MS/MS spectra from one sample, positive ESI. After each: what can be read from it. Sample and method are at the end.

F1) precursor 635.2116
- 123.044;333 C7H7O2+
- 139.039;234 C7H7O3+
- 143.963;63
- 147.044;67 C9H7O2+
- 165.054;463 C9H9O3+
- 193.085;1000 C11H13O3+
- 223.096;90 C12H15O4+
- 291.085;128 C15H15O6+
- 303.085;399 C16H15O6+
- 345.132;895 C19H21O6+
Result: Ion C34H35O12+, likely [M+H]+ of C34H34O12; structure open. Eluted at 6.2 min.

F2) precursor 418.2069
- 79.055;70 C6H7+
- 85.029;103 C4H5O2+
- 93.070;820 C7H9+
- 105.018;51 C3H5O4+
- 107.086;1000 C8H11+
- 127.039;114 C6H7O3+
- 135.117;801 C10H15+
- 145.049;96 C6H9O4+
- 337.696;56
- 337.735;57
Result: Ion C19H32NO9+, likely [M+NH4]+ of C19H28O9; structure open. Eluted at 6.1 min.

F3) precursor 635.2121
- 123.044;314 C7H7O2+
- 139.039;374 C7H7O3+
- 147.044;149 C9H7O2+
- 165.054;333 C9H9O3+
- 193.086;1000 C11H13O3+
- 205.086;94 C12H13O3+
- 291.086;373 C15H15O6+
- 303.086;330 C16H15O6+
- 345.133;960 C19H21O6+
- 483.166;88 C26H27O9+
Result: Ion C34H35O12+, likely [M+H]+ of C34H34O12; structure open. Eluted at 5.7 min.

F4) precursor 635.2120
- 123.044;393 C7H7O2+
- 139.039;402 C7H7O3+
- 151.039;84 C8H7O3+
- 165.054;372 C9H9O3+
- 193.086;1000 C11H13O3+
- 205.085;94
- 223.097;109 C12H15O4+
- 291.086;418 C15H15O6+
- 303.086;261 C16H15O6+
- 345.133;931 C19H21O6+
Result: Ion C34H35O12+, likely [M+H]+ of C34H34O12; structure open. Class: Flavonoids. Eluted at 5.6 min.

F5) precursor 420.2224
- 81.070;1000 C6H9+
- 85.029;77 C4H5O2+
- 95.086;177 C7H11+
- 105.018;80 C3H5O4+
- 127.039;151 C6H7O3+
- 137.132;412 C10H17+
- 145.050;111 C6H9O4+
- 231.050;86 C9H11O7+
- 337.776;104
- 337.815;117
Result: Ion C19H34NO9+, likely [M+NH4]+ of C19H30O9; structure open. Eluted at 6.2 min.
Structure candidates for C19H30O9 [M+NH4]+, most likely first: C=CC(C)(CCC=C(C)C)OC1OC(COC(=O)CC(=O)O)C(O)C(O)C1O 0.44; CC(C)=CCCC(C)=CCOC1OC(COC(=O)CC(=O)O)C(O)C(O)C1O 0.33; none of these 0.23

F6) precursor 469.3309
- 173.132;245 C13H17+
- 175.148;240 C13H19+
- 187.148;362 C14H19+
- 191.143;778 C13H19O+
- 201.163;1000 C15H21+
- 221.153;431 C14H21O2+
- 247.169;345 C16H23O2+
- 405.313;382
- 423.324;579
- 469.330;376 C30H45O4+ precursor
Result: The ion is C30H45O4+. Eluted at 5.9 min.

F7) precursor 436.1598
- 81.034;50 C5H5O+
- 85.029;50 C4H5O2+
- 97.029;140 C5H5O2+
- 105.034;1000 C7H5O+
- 109.029;165 C6H5O2+
- 123.044;136 C7H7O2+
- 127.039;241 C6H7O3+
- 145.049;77 C6H9O4+
- 249.075;874 C13H13O5+
- 267.086;299 C13H15O6+
Result: Ion C21H26NO9+, likely [M+NH4]+ of C21H22O9; structure open. Eluted at 5.6 min.
Structure candidates for C21H22O9 [M+NH4]+, most likely first: O=C(OCC1OC(OC(C(=O)O)c2ccccc2)C(O)C(O)C1O)c1ccccc1 0.44; none of these 0.56

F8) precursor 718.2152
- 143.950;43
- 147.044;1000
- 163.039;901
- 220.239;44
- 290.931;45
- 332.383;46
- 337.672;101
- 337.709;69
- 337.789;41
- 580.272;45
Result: Not annotated. Eluted at 5.7 min.

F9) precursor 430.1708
- 69.034;154 C4H5O+
- 85.029;263 C4H5O2+
- 97.029;253 C5H5O2+
- 99.044;177 C5H7O2+
- 105.018;188 C3H5O4+
- 127.039;1000 C6H7O3+
- 145.049;562 C6H9O4+
- 165.091;251 C10H13O2+
- 231.049;411 C9H11O7+
- 249.060;83 C9H13O8+
Result: Ion C19H28NO10+, likely [M+NH4]+ of C19H24O10; structure open. Eluted at 5.5 min.
Structure candidates for C19H24O10 [M+NH4]+, most likely first: C=CCc1ccc(OC2OC(COC(=O)CC(=O)O)C(O)C(O)C2O)c(OC)c1 0.26; none of these 0.74

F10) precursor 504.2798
- 85.029;364 C4H5O2+
- 95.086;314 C7H11+
- 105.070;265 C8H9+
- 107.086;344 C8H11+
- 109.101;312 C8H13+
- 127.039;577 C6H7O3+
- 145.050;239 C6H9O4+
- 147.116;446 C11H15+
- 159.029;284 C6H7O5+
- 203.179;1000 C15H23+
Result: Ion C24H42NO10+, likely [M+NH4]+ of C24H38O10; structure open. Eluted at 6.2 min.

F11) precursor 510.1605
- 85.029;99 C4H5O2+
- 91.055;1000 C7H7+
- 97.029;100 C5H5O2+
- 99.044;50 C5H7O2+
- 105.018;89 C3H5O4+
- 109.028;58 C6H5O2+
- 127.039;188 C6H7O3+
- 145.049;111 C6H9O4+
- 159.029;76 C6H7O5+
- 337.703;154
Result: Ion C23H28NO12+, likely [M+NH4]+ of C23H24O12; structure open. Eluted at 6.1 min.

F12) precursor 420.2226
- 81.070;1000 C6H9+
- 85.029;75 C4H5O2+
- 95.086;112 C7H11+
- 97.029;54 C5H5O2+
- 105.018;103 C3H5O4+
- 127.039;131 C6H7O3+
- 137.132;400 C10H17+
- 145.049;106 C6H9O4+
- 231.050;41 C9H11O7+
Result: Ion C19H34NO9+, likely [M+NH4]+ of C19H30O9; structure open. Eluted at 6.0 min.
Structure candidates for C19H30O9 [M+NH4]+, most likely first: C=CC(C)(CCC=C(C)C)OC1OC(COC(=O)CC(=O)O)C(O)C(O)C1O 0.44; CC(C)=CCCC(C)=CCOC1OC(COC(=O)CC(=O)O)C(O)C(O)C1O 0.33; none of these 0.23

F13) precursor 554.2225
- 71.050;357 C4H7O+
- 75.045;57 C3H7O2+
- 85.029;736 C4H5O2+
- 91.055;1000 C7H7+
- 111.045;64 C6H7O2+
- 129.054;539 C6H9O3+
- 147.065;266 C6H11O4+
- 164.092;83 C6H14NO4+
- 337.657;64
- 337.694;126
Result: Ion C26H36NO12+, likely [M+NH4]+ of C26H32O12; structure open. Eluted at 5.5 min.

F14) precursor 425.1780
- 243.047;170 C8H12NaO7+
- 245.062;125 C8H14NaO7+
- 287.037;959 C9H12NaO9+
- 289.052;1000 C9H14NaO9+
- 381.186;78
- 425.177;726 C19H30NaO9+ precursor
Result: Ion C19H30NaO9+, likely [M+Na]+ of C19H30O9; structure open. Eluted at 6.0 min.
Structure candidates for C19H30O9 [M+Na]+, most likely first: C=CC(C)(CCC=C(C)C)OC1OC(COC(=O)CC(=O)O)C(O)C(O)C1O 0.49; CC(C)=CCCC(C)=CCOC1OC(COC(=O)CC(=O)O)C(O)C(O)C1O 0.18; none of these 0.33

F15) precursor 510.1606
- 85.029;134 C4H5O2+
- 91.055;1000 C7H7+
- 97.029;135 C5H5O2+
- 105.018;84 C3H5O4+
- 109.029;72 C6H5O2+
- 127.039;240 C6H7O3+
- 145.049;152 C6H9O4+
- 159.028;85 C6H7O5+
- 231.049;47 C9H11O7+
Result: Ion C23H28NO12+, likely [M+NH4]+ of C23H24O12; structure open. Eluted at 6.1 min.

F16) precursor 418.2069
- 79.055;74 C6H7+
- 85.029;78 C4H5O2+
- 93.070;818 C7H9+
- 97.029;49 C5H5O2+
- 107.086;1000 C8H11+
- 127.039;126 C6H7O3+
- 135.117;700 C10H15+
Result: Ion C19H32NO9+, likely [M+NH4]+ of C19H28O9; structure open. Class: Prenol lipids. Eluted at 6.1 min.

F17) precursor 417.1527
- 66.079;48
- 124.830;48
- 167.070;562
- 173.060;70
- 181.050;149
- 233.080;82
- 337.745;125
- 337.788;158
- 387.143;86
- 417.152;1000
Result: Not annotated. Eluted at 6.1 min.

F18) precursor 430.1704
- 69.034;135 C4H5O+
- 85.029;377 C4H5O2+
- 97.029;354 C5H5O2+
- 99.044;183 C5H7O2+
- 105.018;284 C3H5O4+
- 109.028;130 C6H5O2+
- 127.039;1000 C6H7O3+
- 145.049;626 C6H9O4+
- 165.091;288
- 231.049;509 C9H11O7+
Result: Level 3: related to the [M+NH4]+ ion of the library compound, Cc1cc(OC2OC(COC(=O)CC(=O)O)C(O)C(O)C2O)c(C(C)C)cc1O, with -H2 (-2.0157 Da). Formula C19H24O10, [M+NH4]+. The formula is firmer than the structure. Eluted at 5.5 min.

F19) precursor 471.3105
- 99.081;195 C6H11O+
- 203.143;82 C14H19O+
- 215.143;89 C15H19O+
- 219.137;350 C14H19O2+
- 233.153;398 C15H21O2+
- 337.680;84
- 363.232;87
- 435.287;236
- 453.299;466 C29H41O4+ (H2O lost)
- 471.310;1000 C29H43O5+ precursor
Result: The ion is C29H43O5+. Class: Steroids and steroid derivatives. Eluted at 5.8 min.

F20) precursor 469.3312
- 83.050;459 C5H7O+
- 147.117;590 C11H15+
- 187.148;524 C14H19+
- 201.163;1000 C15H21+
- 205.158;509 C14H21O+
- 219.174;336 C15H23O+
- 405.315;348 C29H41O+ (CH2O2 + H2O lost)
- 411.288;396
- 423.325;332 C29H43O2+ (CH2O2 lost)
- 469.331;500 C30H45O4+ precursor
Result: The ion is C30H45O4+. Eluted at 5.5 min.

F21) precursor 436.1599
- 93.070;112 C7H9+
- 97.029;103 C5H5O2+
- 105.034;1000 C7H5O+
- 109.029;88 C6H5O2+
- 123.044;118 C7H7O2+
- 127.039;195 C6H7O3+
- 135.117;126 C10H15+
- 145.049;124 C6H9O4+
- 249.076;603 C13H13O5+
- 267.086;383 C13H15O6+
Result: Ion C21H26NO9+, likely [M+NH4]+ of C21H22O9; structure open. Eluted at 5.6 min.
Structure candidates for C21H22O9 [M+NH4]+, most likely first: O=C(OCC1OC(OC(C(=O)O)c2ccccc2)C(O)C(O)C1O)c1ccccc1 0.44; none of these 0.56

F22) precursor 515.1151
- 249.051;272
- 267.062;231 C14H12NaO4+
- 271.042;169 C9H12NaO8+
- 276.086;50
- 289.053;106 C9H14NaO9+
- 323.756;49
- 363.069;74 C15H16NaO9+
- 407.058;121 C16H16NaO11+
- 471.126;366 C22H24NaO10+ (CO2 lost)
- 515.115;1000 C23H24NaO12+ precursor
Result: Ion C23H24NaO12+, likely [M+Na]+ of C23H24O12; structure open. Eluted at 5.6 min.
Structure candidates for C23H24O12 [M+Na]+, most likely first: O=C(O)CC(=O)OCC1OC(Oc2cccc(O)c2C(=O)OCc2ccccc2)C(O)C(O)C1O (in silico) 0.16; none of these 0.84

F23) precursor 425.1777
- 149.133;71 C11H17+
- 203.180;204 C15H23+
- 221.152;76
- 243.048;148 C8H12NaO7+
- 245.063;79 C8H14NaO7+
- 287.037;943 C9H12NaO9+
- 289.053;1000 C9H14NaO9+
- 337.741;89
- 337.782;89
- 425.177;800 C19H30NaO9+ precursor
Result: Ion C19H30NaO9+, likely [M+Na]+ of C19H30O9; structure open. Eluted at 6.1 min.
Structure candidates for C19H30O9 [M+Na]+, most likely first: C=CC(C)(CCC=C(C)C)OC1OC(COC(=O)CC(=O)O)C(O)C(O)C1O 0.49; CC(C)=CCCC(C)=CCOC1OC(COC(=O)CC(=O)O)C(O)C(O)C1O 0.18; none of these 0.33

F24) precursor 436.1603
- 81.034;49 C5H5O+
- 85.029;52 C4H5O2+
- 97.029;115 C5H5O2+
- 105.034;1000 C7H5O+
- 109.029;170 C6H5O2+
- 123.044;147 C7H7O2+
- 127.039;232 C6H7O3+
- 145.049;70 C6H9O4+
- 249.075;837 C13H13O5+
- 267.086;282 C13H15O6+
Result: Ion C21H26NO9+, likely [M+NH4]+ of C21H22O9; structure open. Eluted at 5.6 min.
Structure candidates for C21H22O9 [M+NH4]+, most likely first: O=C(OCC1OC(OC(C(=O)O)c2ccccc2)C(O)C(O)C1O)c1ccccc1 0.44; none of these 0.56

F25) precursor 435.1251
- 227.053;45 C8H12NaO6+
- 271.042;60 C9H12NaO8+
- 349.125;104 C16H22NaO7+ (C3H2O3 lost)
- 373.125;27 C18H22NaO7+ (CH2O3 lost)
- 391.135;605 C18H24NaO8+ (CO2 lost)
- 435.125;1000 C19H24NaO10+ precursor
Result: Ion C19H24NaO10+, likely [M+Na]+ of C19H24O10; structure open. Eluted at 5.5 min.
Structure candidates for C19H24O10 [M+Na]+, most likely first: C=CCc1ccc(OC2OC(COC(=O)CC(=O)O)C(O)C(O)C2O)c(OC)c1 0.45; none of these 0.55

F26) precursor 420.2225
- 81.070;1000 C6H9+
- 85.029;76 C4H5O2+
- 95.086;130 C7H11+
- 97.029;53 C5H5O2+
- 105.018;127 C3H5O4+
- 127.039;142 C6H7O3+
- 137.132;479 C10H17+
- 145.049;95 C6H9O4+
- 231.050;64 C9H11O7+
Result: Ion C19H34NO9+, likely [M+NH4]+ of C19H30O9; structure open. Eluted at 6.1 min.
Structure candidates for C19H30O9 [M+NH4]+, most likely first: C=CC(C)(CCC=C(C)C)OC1OC(COC(=O)CC(=O)O)C(O)C(O)C1O 0.44; CC(C)=CCCC(C)=CCOC1OC(COC(=O)CC(=O)O)C(O)C(O)C1O 0.33; none of these 0.23

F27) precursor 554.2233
- 71.050;374 C4H7O+
- 85.029;869 C4H5O2+
- 91.055;647 C7H7+
- 107.049;1000 C7H7O+
- 129.055;547 C6H9O3+
- 147.065;174 C6H11O4+
- 161.059;174 C10H9O2+
- 167.071;81 C9H11O3+
- 193.087;94 C11H13O3+
- 235.097;91 C13H15O4+
Result: Ion C26H36NO12+, likely [M+NH4]+ of C26H32O12; structure open. Class: Organooxygen compounds. Eluted at 5.5 min.

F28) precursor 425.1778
- 243.047;145 C8H12NaO7+
- 245.063;126 C8H14NaO7+
- 287.037;964 C9H12NaO9+
- 289.052;1000 C9H14NaO9+
- 381.188;52 C18H30NaO7+ (CO2 lost)
- 425.177;716 C19H30NaO9+ precursor
Result: Ion C19H30NaO9+, likely [M+Na]+ of C19H30O9; structure open. Eluted at 6.1 min.
Structure candidates for C19H30O9 [M+Na]+, most likely first: C=CC(C)(CCC=C(C)C)OC1OC(COC(=O)CC(=O)O)C(O)C(O)C1O 0.49; CC(C)=CCCC(C)=CCOC1OC(COC(=O)CC(=O)O)C(O)C(O)C1O 0.18; none of these 0.33

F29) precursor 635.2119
- 123.044;406 C7H7O2+
- 139.039;387 C7H7O3+
- 147.044;121 C9H7O2+
- 165.055;344 C9H9O3+
- 193.086;1000 C11H13O3+
- 205.086;75 C12H13O3+
- 223.096;89 C12H15O4+
- 291.086;354 C15H15O6+
- 303.086;303 C16H15O6+
- 345.132;836 C19H21O6+
Result: Ion C34H35O12+, likely [M+H]+ of C34H34O12; structure open. Class: Flavonoids. Eluted at 5.8 min.

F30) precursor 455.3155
- 111.080;104 C7H11O+
- 159.117;93 C12H15+
- 185.132;172 C14H17+
- 203.143;146 C14H19O+
- 217.158;104
- 269.189;158
- 401.284;130 C29H37O+ (3 H2O lost)
- 419.293;213 C29H39O2+ (2 H2O lost)
- 437.305;238 C29H41O3+ (H2O lost)
- 455.314;1000 C29H43O4+ precursor
Result: The ion is C29H43O4+. Eluted at 5.8 min.

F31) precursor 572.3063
- 85.065;104 C5H9O+
- 93.070;379 C7H9+
- 107.086;212 C8H11+
- 121.101;1000 C9H13+
- 149.096;446 C10H13O+
- 167.106;700 C10H15O2+
- 191.106;120 C12H15O2+
- 227.128;228 C12H19O4+
- 293.138;132 C16H21O5+
- 311.149;360 C16H23O6+
Result: Ion C28H46NO11+, likely [M+NH4]+ of C28H42O11; structure open. Eluted at 5.6 min.

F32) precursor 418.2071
- 79.055;335 C6H7+
- 85.029;326 C4H5O2+
- 93.070;1000 C7H9+
- 105.018;292 C3H5O4+
- 107.086;374 C8H11+
- 127.039;343 C6H7O3+
- 135.117;820 C10H15+
- 145.049;278 C6H9O4+
- 152.143;113 C10H18N+
- 231.049;112 C9H11O7+
Result: Ion C19H32NO9+, likely [M+NH4]+ of C19H28O9; structure open. Eluted at 5.9 min.

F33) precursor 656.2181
- 71.050;217 C4H7O+
- 85.029;718 C4H5O2+
- 91.055;1000 C7H7+
- 97.029;261 C5H5O2+
- 105.018;241 C3H5O4+
- 109.028;265 C6H5O2+
- 127.039;664 C6H7O3+
- 129.054;203 C6H9O3+
- 145.049;375 C6H9O4+
- 159.029;246 C6H7O5+
Result: Ion C29H38NO16+, likely [M+NH4]+ of C29H34O16; structure open. Eluted at 5.9 min.

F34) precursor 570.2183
- 57.034;41 C3H5O+
- 71.050;284 C4H7O+
- 75.045;46 C3H7O2+
- 85.029;680 C4H5O2+
- 91.055;1000 C7H7+
- 129.055;410 C6H9O3+
- 145.049;41 C6H9O4+
- 147.065;153 C6H11O4+
Result: Ion C26H36NO13+, likely [M+NH4]+ of C26H32O13; structure open. Eluted at 5.6 min.
Structure candidates for C26H32O13 [M+NH4]+, most likely first: benzyl 2-neohesperidosyloxy-6-hydroxybenzoate, CC1OC(OC2C(Oc3cccc(O)c3C(=O)OCc3ccccc3)OC(CO)C(O)C2O)C(O)C(O)C1O 0.07; CC1OC(OCC2OC(Oc3ccc(C(=O)OCc4ccccc4)c(O)c3)C(O)C(O)C2O)C(O)C(O)C1O (in silico) 0.04; CC1OC(OC2C(O)C(CO)OC(Oc3cccc(O)c3C(=O)OCc3ccccc3)C2O)C(O)C(O)C1O 0.03; CC1OC(OCC2OC(Oc3ccc(O)cc3C(=O)OCc3ccccc3)C(O)C(O)C2O)C(O)C(O)C1O (in silico) 0.03; none of these 0.83

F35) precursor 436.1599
- 81.034;51 C5H5O+
- 97.028;83 C5H5O2+
- 105.034;1000 C7H5O+
- 109.029;141 C6H5O2+
- 123.044;142 C7H7O2+
- 127.039;291 C6H7O3+
- 145.050;80 C6H9O4+
- 249.075;947 C13H13O5+
- 267.086;450 C13H15O6+
- 337.726;78
Result: The ion is C21H26NO9+. Eluted at 5.8 min.

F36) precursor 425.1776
- 59.050;533 C3H7O+
- 117.091;253 C6H13O2+
- 127.000;76 C3H4NaO4+
- 263.041;77
- 287.037;157 C9H12NaO9+
- 289.053;313 C9H14NaO9+
- 331.404;72
- 374.268;73
- 381.187;196
- 425.176;1000 C19H30NaO9+ precursor
Result: Ion C19H30NaO9+, likely [M+Na]+ of C19H30O9; structure open. Eluted at 6.2 min.
Structure candidates for C19H30O9 [M+Na]+, most likely first: C=CC(C)(CCC=C(C)C)OC1OC(COC(=O)CC(=O)O)C(O)C(O)C1O 0.41; CC(C)=CCCC(C)=CCOC1OC(COC(=O)CC(=O)O)C(O)C(O)C1O 0.19; none of these 0.40

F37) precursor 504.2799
- 85.029;413 C4H5O2+
- 95.086;312 C7H11+
- 105.070;225 C8H9+
- 107.086;423 C8H11+
- 109.101;326 C8H13+
- 119.086;208 C9H11+
- 127.039;481 C6H7O3+
- 147.117;460 C11H15+
- 159.029;227 C6H7O5+
- 203.179;1000 C15H23+
Result: Ion C24H42NO10+, likely [M+NH4]+ of C24H38O10; structure open. Class: Prenol lipids. Eluted at 6.2 min.

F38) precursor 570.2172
- 71.050;430 C4H7O+
- 85.029;823 C4H5O2+
- 91.055;1000 C7H7+
- 127.039;55 C6H7O3+
- 129.055;620 C6H9O3+
- 147.065;270 C6H11O4+
- 164.092;52 C6H14NO4+
- 245.080;53
Result: Ion C26H36NO13+, likely [M+NH4]+ of C26H32O13; structure open. Eluted at 5.5 min.
Structure candidates for C26H32O13 [M+NH4]+, most likely first: benzyl 2-neohesperidosyloxy-6-hydroxybenzoate, CC1OC(OC2C(Oc3cccc(O)c3C(=O)OCc3ccccc3)OC(CO)C(O)C2O)C(O)C(O)C1O 0.07; CC1OC(OCC2OC(Oc3ccc(C(=O)OCc4ccccc4)c(O)c3)C(O)C(O)C2O)C(O)C(O)C1O (in silico) 0.04; CC1OC(OC2C(O)C(CO)OC(Oc3cccc(O)c3C(=O)OCc3ccccc3)C2O)C(O)C(O)C1O 0.03; CC1OC(OCC2OC(Oc3ccc(O)cc3C(=O)OCc3ccccc3)C(O)C(O)C2O)C(O)C(O)C1O (in silico) 0.03; none of these 0.83

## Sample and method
Organism: Prunus africana
Mass spectrometer: Orbitrap Fusion
Setting: botanical garden, adult live plants
Material: stem
Project: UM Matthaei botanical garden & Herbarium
Keywords: Plant peptides
